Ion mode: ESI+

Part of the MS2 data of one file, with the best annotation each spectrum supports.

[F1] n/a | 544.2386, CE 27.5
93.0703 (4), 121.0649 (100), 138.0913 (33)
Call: Ion formula probably C25H38NO12+. (p = 0.53).
Annotated peaks: 93.0703 = C7H9+; 121.0649 = C8H9O+

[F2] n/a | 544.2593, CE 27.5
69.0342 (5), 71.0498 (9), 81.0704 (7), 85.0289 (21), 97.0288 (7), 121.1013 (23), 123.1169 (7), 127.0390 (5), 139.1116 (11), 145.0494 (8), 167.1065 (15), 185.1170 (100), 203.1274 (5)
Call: C22H42NO14+; most likely C22H38O14 as [M+NH4]+. No structure assigned. (p = 0.99).
Annotated peaks: 69.0342 = C4H5O+; 71.0498 = C4H7O+; 81.0704 = C6H9+; 85.0289 = C4H5O2+; 97.0288 = C5H5O2+; 121.1013 = C9H13+; 123.1169 = C9H15+; 127.0390 = C6H7O3+; 139.1116 = C9H15O+; 145.0494 = C6H9O4+; 167.1065 = C10H15O2+; 185.1170 = C10H17O3+; 203.1274 = C10H19O4+

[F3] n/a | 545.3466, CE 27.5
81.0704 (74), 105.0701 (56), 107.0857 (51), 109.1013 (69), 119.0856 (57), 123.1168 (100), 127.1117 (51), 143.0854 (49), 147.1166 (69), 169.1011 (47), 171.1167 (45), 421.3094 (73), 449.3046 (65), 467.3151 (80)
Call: The ion is C32H49O7+. (p = 0.98).
Annotated peaks: 81.0704 = C6H9+; 105.0701 = C8H9+; 107.0857 = C8H11+; 109.1013 = C8H13+; 119.0856 = C9H11+; 123.1168 = C9H15+; 127.1117 = C8H15O+; 143.0854 = C11H11+; 147.1166 = C11H15+; 169.1011 = C13H13+; 171.1167 = C13H15+; 421.3094 = C29H41O2+ (C3H8O5 lost); 449.3046 = C30H41O3+ (C2H8O4 lost); 467.3151 = C30H43O4+ (C2H6O3 lost)

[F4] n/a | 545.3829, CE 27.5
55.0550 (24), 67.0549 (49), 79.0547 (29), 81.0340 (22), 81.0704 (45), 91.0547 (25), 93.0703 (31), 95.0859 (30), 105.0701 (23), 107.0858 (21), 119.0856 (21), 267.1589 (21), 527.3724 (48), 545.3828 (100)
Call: The ion is C33H53O6+. (p = 0.94).
Annotated peaks: 55.0550 = C4H7+; 67.0549 = C5H7+; 79.0547 = C6H7+; 81.0340 = C5H5O+; 81.0704 = C6H9+; 91.0547 = C7H7+; 93.0703 = C7H9+; 95.0859 = C7H11+; 105.0701 = C8H9+; 107.0858 = C8H11+; 119.0856 = C9H11+; 267.1589 = C15H23O4+; 527.3724 = C33H51O5+ (H2O lost); 545.3828 = C33H53O6+ precursor

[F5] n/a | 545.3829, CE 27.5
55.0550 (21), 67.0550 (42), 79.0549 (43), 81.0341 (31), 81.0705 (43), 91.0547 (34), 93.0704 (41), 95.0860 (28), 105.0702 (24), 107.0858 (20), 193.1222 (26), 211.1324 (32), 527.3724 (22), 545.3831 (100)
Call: The ion is C33H53O6+. (p = 0.94).
Annotated peaks: 55.0550 = C4H7+; 67.0550 = C5H7+; 79.0549 = C6H7+; 81.0341 = C5H5O+; 81.0705 = C6H9+; 91.0547 = C7H7+; 93.0704 = C7H9+; 95.0860 = C7H11+; 105.0702 = C8H9+; 107.0858 = C8H11+; 193.1222 = C12H17O2+; 211.1324 = C12H19O3+; 527.3724 = C33H51O5+ (H2O lost); 545.3831 = C33H53O6+ precursor

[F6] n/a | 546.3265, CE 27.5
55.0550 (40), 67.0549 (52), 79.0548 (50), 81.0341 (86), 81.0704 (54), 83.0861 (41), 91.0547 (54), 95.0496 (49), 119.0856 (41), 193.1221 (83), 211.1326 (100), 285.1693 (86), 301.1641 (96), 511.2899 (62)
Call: C27H48NO10+; most likely C27H44O10 as [M+NH4]+. No structure assigned. (p = 0.96).
Annotated peaks: 55.0550 = C4H7+; 67.0549 = C5H7+; 79.0548 = C6H7+; 81.0341 = C5H5O+; 81.0704 = C6H9+; 83.0861 = C6H11+; 91.0547 = C7H7+; 95.0496 = C6H7O+; 119.0856 = C9H11+; 193.1221 = C12H17O2+; 211.1326 = C12H19O3+; 285.1693 = C15H25O5+; 301.1641 = C15H25O6+; 511.2899 = C27H43O9+ (H2O + NH3 lost)

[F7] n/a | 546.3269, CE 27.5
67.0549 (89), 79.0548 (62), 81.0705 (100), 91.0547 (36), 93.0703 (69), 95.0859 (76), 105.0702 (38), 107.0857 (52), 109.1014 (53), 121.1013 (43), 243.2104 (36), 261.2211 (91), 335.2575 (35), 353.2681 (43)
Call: C27H48NO10+; most likely C27H44O10 as [M+NH4]+. No structure assigned. (p = 0.92).
Annotated peaks: 67.0549 = C5H7+; 79.0548 = C6H7+; 81.0705 = C6H9+; 91.0547 = C7H7+; 93.0703 = C7H9+; 95.0859 = C7H11+; 105.0702 = C8H9+; 107.0857 = C8H11+; 109.1014 = C8H13+; 121.1013 = C9H13+; 243.2104 = C18H27+; 261.2211 = C18H29O+; 335.2575 = C21H35O3+; 353.2681 = C21H37O4+ (C6H11NO6 lost)

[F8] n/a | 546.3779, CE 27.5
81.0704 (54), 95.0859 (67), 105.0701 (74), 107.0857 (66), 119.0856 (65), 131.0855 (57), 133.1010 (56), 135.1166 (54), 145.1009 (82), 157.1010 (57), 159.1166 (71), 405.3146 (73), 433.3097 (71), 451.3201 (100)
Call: Ion formula probably C32H52NO6+. (p = 0.89).
Annotated peaks: 81.0704 = C6H9+; 95.0859 = C7H11+; 105.0701 = C8H9+; 107.0857 = C8H11+; 119.0856 = C9H11+; 131.0855 = C10H11+; 133.1010 = C10H13+; 135.1166 = C10H15+; 145.1009 = C11H13+; 157.1010 = C12H13+; 159.1166 = C12H15+; 405.3146 = C29H41O+ (C3H11NO5 lost); 433.3097 = C30H41O2+ (C2H11NO4 lost); 451.3201 = C30H43O3+ (C2H9NO3 lost)

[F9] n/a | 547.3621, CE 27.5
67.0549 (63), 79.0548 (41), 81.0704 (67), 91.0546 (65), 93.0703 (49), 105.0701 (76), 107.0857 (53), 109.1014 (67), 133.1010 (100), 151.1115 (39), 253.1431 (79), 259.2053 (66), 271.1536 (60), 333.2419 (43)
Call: The ion is C32H51O7+. (p = 0.96).
Annotated peaks: 67.0549 = C5H7+; 79.0548 = C6H7+; 81.0704 = C6H9+; 91.0546 = C7H7+; 93.0703 = C7H9+; 105.0701 = C8H9+; 107.0857 = C8H11+; 109.1014 = C8H13+; 133.1010 = C10H13+; 151.1115 = C10H15O+; 253.1431 = C14H21O4+; 259.2053 = C18H27O+; 271.1536 = C14H23O5+; 333.2419 = C21H33O3+

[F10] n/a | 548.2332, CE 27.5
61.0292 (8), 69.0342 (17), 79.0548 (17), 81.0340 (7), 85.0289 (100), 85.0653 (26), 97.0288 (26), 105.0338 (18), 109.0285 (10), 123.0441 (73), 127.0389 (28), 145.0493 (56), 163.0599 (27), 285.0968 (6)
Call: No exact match. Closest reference: a known compound, C=CCc1ccc(OC2OC(COC3OC(CO)C(O)C(O)C3O)C(O)C(O)C2O)c(O)c1 ([M+NH4]+ 492.2076), shifted by +56.0262 (+C3H4O). Likely C24H34O13, observed as [M+NH4]+. Treat the relationship as a lead only.
Annotated peaks: 61.0292 = C2H5O2+; 69.0342 = C4H5O+; 79.0548 = C6H7+; 81.0340 = C5H5O+; 85.0289 = C4H5O2+; 97.0288 = C5H5O2+; 105.0338 = C7H5O+; 109.0285 = C6H5O2+; 123.0441 = C7H7O2+; 127.0389 = C6H7O3+; 145.0493 = C6H9O4+; 163.0599 = C6H11O5+

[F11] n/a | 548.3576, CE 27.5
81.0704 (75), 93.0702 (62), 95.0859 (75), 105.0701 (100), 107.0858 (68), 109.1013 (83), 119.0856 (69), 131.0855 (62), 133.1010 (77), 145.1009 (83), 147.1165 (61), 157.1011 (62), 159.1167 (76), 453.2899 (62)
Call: The ion is C31H50NO7+. (p = 0.97).
Annotated peaks: 81.0704 = C6H9+; 93.0702 = C7H9+; 95.0859 = C7H11+; 105.0701 = C8H9+; 107.0858 = C8H11+; 109.1013 = C8H13+; 119.0856 = C9H11+; 131.0855 = C10H11+; 133.1010 = C10H13+; 145.1009 = C11H13+; 147.1165 = C11H15+; 157.1011 = C12H13+; 159.1167 = C12H15+

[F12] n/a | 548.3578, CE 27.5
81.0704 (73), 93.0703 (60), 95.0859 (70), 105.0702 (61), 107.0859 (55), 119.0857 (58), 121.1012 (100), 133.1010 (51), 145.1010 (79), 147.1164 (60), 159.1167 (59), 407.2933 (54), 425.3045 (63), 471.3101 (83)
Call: The ion is C31H50NO7+. (p = 0.97).
Annotated peaks: 81.0704 = C6H9+; 93.0703 = C7H9+; 95.0859 = C7H11+; 105.0702 = C8H9+; 107.0859 = C8H11+; 119.0857 = C9H11+; 121.1012 = C9H13+; 133.1010 = C10H13+; 145.1010 = C11H13+; 147.1164 = C11H15+; 159.1167 = C12H15+; 407.2933 = C28H39O2+ (C3H11NO5 lost); 425.3045 = C28H41O3+ (C3H9NO4 lost); 471.3101 = C29H43O5+ (C2H7NO2 lost)

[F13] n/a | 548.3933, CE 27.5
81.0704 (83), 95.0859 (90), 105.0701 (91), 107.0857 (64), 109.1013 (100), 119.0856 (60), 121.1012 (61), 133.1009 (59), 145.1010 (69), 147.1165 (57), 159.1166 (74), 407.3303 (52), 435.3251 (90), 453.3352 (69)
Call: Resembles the [M+H]+ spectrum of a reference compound (C=C(C)C1CCC2(C(=O)OCC(N)(CO)CO)CCC3(C)C(CCC4C5(C)CCC(OC(C)=O)C(C)(C)C5CCC43C)C12, m/z 602.4415); the precursor differs by -C4H6. Formula C32H53NO6, [M+H]+. The scaffold is a hypothesis.
Annotated peaks: 81.0704 = C6H9+; 95.0859 = C7H11+; 105.0701 = C8H9+; 107.0857 = C8H11+; 109.1013 = C8H13+; 119.0856 = C9H11+; 121.1012 = C9H13+; 133.1009 = C10H13+; 145.1010 = C11H13+; 147.1165 = C11H15+; 159.1166 = C12H15+

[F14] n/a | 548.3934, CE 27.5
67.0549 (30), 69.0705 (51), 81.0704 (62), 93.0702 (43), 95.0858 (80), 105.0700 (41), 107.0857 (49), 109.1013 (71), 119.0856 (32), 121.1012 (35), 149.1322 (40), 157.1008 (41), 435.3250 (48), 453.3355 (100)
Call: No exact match. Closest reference: alisol A 24-acetate, CC(=O)OC(C(O)CC(C)C1=C2CC(O)C3C4(C)CCC(=O)C(C)(C)C4CCC3(C)C2(C)CC1)C(C)(C)O ([M+NH4]+ 550.4102), shifted by -2.0157 (-H2). Formula C32H50O6, [M+NH4]+. The link is tentative.
Annotated peaks: 67.0549 = C5H7+; 69.0705 = C5H9+; 81.0704 = C6H9+; 93.0702 = C7H9+; 95.0858 = C7H11+; 105.0700 = C8H9+; 107.0857 = C8H11+; 109.1013 = C8H13+; 119.0856 = C9H11+; 121.1012 = C9H13+; 149.1322 = C11H17+; 157.1008 = C12H13+

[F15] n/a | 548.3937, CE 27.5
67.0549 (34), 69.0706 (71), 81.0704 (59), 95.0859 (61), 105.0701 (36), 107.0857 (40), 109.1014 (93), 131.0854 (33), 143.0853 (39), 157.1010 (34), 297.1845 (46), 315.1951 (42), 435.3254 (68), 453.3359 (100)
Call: C32H54NO6+; most likely C32H50O6 as [M+NH4]+. No structure assigned. Class: Steroids and steroid derivatives. (p = 0.98).
Annotated peaks: 67.0549 = C5H7+; 69.0706 = C5H9+; 81.0704 = C6H9+; 95.0859 = C7H11+; 105.0701 = C8H9+; 107.0857 = C8H11+; 109.1014 = C8H13+; 131.0854 = C10H11+; 143.0853 = C11H11+; 157.1010 = C12H13+; 297.1845 = C20H25O2+; 315.1951 = C20H27O3+; 435.3254 = C30H43O2+ (C2H11NO4 lost); 453.3359 = C30H45O3+ (C2H9NO3 lost)

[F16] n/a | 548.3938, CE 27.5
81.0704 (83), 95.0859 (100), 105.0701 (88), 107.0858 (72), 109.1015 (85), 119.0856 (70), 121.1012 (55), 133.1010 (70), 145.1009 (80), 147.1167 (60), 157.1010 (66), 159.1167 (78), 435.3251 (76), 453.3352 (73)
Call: C32H54NO6+; most likely C32H50O6 as [M+NH4]+. No structure assigned. Class: Steroids and steroid derivatives. (p = 0.99).
Annotated peaks: 81.0704 = C6H9+; 95.0859 = C7H11+; 105.0701 = C8H9+; 107.0858 = C8H11+; 109.1015 = C8H13+; 119.0856 = C9H11+; 121.1012 = C9H13+; 133.1010 = C10H13+; 145.1009 = C11H13+; 147.1167 = C11H15+; 157.1010 = C12H13+; 159.1167 = C12H15+; 435.3251 = C30H43O2+ (C2H11NO4 lost); 453.3352 = C30H45O3+ (C2H9NO3 lost)

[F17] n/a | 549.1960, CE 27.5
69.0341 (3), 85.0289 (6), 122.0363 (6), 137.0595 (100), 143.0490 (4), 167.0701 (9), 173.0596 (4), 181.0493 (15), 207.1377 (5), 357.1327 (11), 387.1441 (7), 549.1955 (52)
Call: The ion is C27H33O12+. Class: Lignan glycosides. (p = 1.00).
Annotated peaks: 85.0289 = C4H5O2+; 137.0595 = C8H9O2+; 167.0701 = C9H11O3+; 173.0596 = C11H9O2+; 181.0493 = C9H9O4+; 207.1377 = C13H19O2+; 357.1327 = C20H21O6+ (C7H12O6 lost); 387.1441 = C21H23O7+ (C6H10O5 lost); 549.1955 = C27H33O12+ precursor

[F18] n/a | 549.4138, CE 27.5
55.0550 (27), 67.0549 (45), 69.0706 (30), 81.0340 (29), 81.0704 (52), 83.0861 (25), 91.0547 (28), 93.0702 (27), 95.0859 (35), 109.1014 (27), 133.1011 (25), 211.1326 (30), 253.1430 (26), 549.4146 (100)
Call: The ion is C33H57O6+. Class: Glycerolipids. (p = 0.98).
Annotated peaks: 55.0550 = C4H7+; 67.0549 = C5H7+; 69.0706 = C5H9+; 81.0340 = C5H5O+; 81.0704 = C6H9+; 83.0861 = C6H11+; 91.0547 = C7H7+; 93.0702 = C7H9+; 95.0859 = C7H11+; 109.1014 = C8H13+; 133.1011 = C10H13+; 211.1326 = C12H19O3+; 253.1430 = C14H21O4+; 549.4146 = C33H57O6+ precursor

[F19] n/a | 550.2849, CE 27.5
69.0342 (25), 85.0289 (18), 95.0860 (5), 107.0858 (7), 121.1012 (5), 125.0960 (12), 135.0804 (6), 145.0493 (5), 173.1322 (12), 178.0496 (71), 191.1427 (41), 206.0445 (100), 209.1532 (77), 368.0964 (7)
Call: The ion is C25H44NO12+. (p = 1.00).
Annotated peaks: 69.0342 = C4H5O+; 85.0289 = C4H5O2+; 95.0860 = C7H11+; 107.0858 = C8H11+; 121.1012 = C9H13+; 125.0960 = C8H13O+; 135.0804 = C9H11O+; 145.0493 = C6H9O4+; 173.1322 = C13H17+; 178.0496 = C9H8NO3+; 191.1427 = C13H19O+; 206.0445 = C10H8NO4+; 209.1532 = C13H21O2+

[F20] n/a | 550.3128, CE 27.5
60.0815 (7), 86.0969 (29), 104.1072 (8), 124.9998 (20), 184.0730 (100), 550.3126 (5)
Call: The ion is C26H49NO9P+. Class: Glycerophospholipids. (p = 0.93).
Annotated peaks: 60.0815 = C3H10N+; 86.0969 = C5H12N+; 104.1072 = C5H14NO+; 124.9998 = C2H6O4P+; 184.0730 = C5H15NO4P+; 550.3126 = C26H49NO9P+ precursor
